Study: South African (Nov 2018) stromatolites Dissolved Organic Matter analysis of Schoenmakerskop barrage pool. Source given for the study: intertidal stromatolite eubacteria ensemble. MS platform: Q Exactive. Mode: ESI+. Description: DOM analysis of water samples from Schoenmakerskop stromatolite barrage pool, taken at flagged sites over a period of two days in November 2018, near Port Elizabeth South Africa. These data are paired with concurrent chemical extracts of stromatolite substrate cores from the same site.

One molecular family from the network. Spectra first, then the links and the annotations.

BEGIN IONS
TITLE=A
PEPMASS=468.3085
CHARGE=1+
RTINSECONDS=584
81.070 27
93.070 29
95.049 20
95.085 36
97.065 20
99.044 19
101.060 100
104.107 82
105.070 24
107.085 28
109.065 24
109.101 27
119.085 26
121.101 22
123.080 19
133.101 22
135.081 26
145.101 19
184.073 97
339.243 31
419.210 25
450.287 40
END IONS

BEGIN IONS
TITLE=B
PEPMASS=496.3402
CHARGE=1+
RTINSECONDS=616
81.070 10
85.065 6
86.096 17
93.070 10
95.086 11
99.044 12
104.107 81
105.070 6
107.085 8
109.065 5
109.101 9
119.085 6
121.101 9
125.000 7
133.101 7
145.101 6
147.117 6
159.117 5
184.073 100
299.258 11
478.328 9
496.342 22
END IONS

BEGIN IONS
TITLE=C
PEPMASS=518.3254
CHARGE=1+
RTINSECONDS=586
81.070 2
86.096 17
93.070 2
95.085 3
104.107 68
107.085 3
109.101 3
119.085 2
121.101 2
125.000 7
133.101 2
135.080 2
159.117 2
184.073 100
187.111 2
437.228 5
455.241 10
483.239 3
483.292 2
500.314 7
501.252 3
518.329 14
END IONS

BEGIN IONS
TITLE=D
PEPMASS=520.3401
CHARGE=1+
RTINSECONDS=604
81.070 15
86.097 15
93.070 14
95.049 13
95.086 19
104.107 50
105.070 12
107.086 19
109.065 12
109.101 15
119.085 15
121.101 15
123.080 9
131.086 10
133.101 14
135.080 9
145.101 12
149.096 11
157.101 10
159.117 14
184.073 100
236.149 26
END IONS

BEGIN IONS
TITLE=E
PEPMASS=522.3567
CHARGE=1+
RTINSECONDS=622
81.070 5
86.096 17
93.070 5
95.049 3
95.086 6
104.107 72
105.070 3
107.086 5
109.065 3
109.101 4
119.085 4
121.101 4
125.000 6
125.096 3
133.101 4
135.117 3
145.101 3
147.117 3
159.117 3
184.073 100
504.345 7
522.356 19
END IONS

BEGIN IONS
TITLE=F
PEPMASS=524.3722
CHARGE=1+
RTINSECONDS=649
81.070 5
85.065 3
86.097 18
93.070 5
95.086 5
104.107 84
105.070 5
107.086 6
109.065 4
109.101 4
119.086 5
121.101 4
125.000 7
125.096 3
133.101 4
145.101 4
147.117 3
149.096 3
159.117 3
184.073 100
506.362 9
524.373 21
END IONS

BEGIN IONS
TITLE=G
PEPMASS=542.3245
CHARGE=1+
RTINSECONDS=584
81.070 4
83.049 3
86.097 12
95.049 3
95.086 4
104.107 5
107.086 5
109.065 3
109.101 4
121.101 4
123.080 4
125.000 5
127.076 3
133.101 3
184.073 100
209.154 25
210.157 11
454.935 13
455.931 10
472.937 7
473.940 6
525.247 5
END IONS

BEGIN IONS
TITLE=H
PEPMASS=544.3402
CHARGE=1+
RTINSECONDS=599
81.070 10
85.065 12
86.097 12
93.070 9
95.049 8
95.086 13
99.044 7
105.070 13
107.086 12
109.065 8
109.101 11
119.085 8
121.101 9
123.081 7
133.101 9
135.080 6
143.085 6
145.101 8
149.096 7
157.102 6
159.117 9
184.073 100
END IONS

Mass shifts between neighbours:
B to F: +28.032, +C2H4
B to E: +26.016, +C2H2
B to D: +24.000, +C2
B to H: +48.000, +C4
C to F: +6.047, +H6
A to D: +52.032, +C4H4
G to H: +2.016, +H2

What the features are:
B: Fragments are those of a lysophosphatidylcholine. Mass fits LPC 16:0, C24H50NO7P, as [M+H]+. The spectrum gives chain length, not branching or attachment site.
F: Level 3: LPC 18:0 | C26H54NO7P | [M+H]+.
E: lysophosphatidylcholine; LPC 18:1; C26H52NO7P; [M+H]+. Double-bond position and branching are not determined.
D: Level 3: LPC 18:2 | C26H50NO7P | [M+H]+.
H: Level 3: LPC 20:4 | C28H50NO7P | [M+H]+. The chain is known only by its carbons and double bonds.
C: Lipid: LPC 18:3 (C26H48NO7P, [M+H]+).
A: Fragments are those of a lysophosphatidylcholine. Mass fits LPC 14:0, C22H46NO7P, as [M+H]+.
G: Fragments are those of a lysophosphatidylcholine. Mass fits LPC 20:5, C28H48NO7P, as [M+H]+.
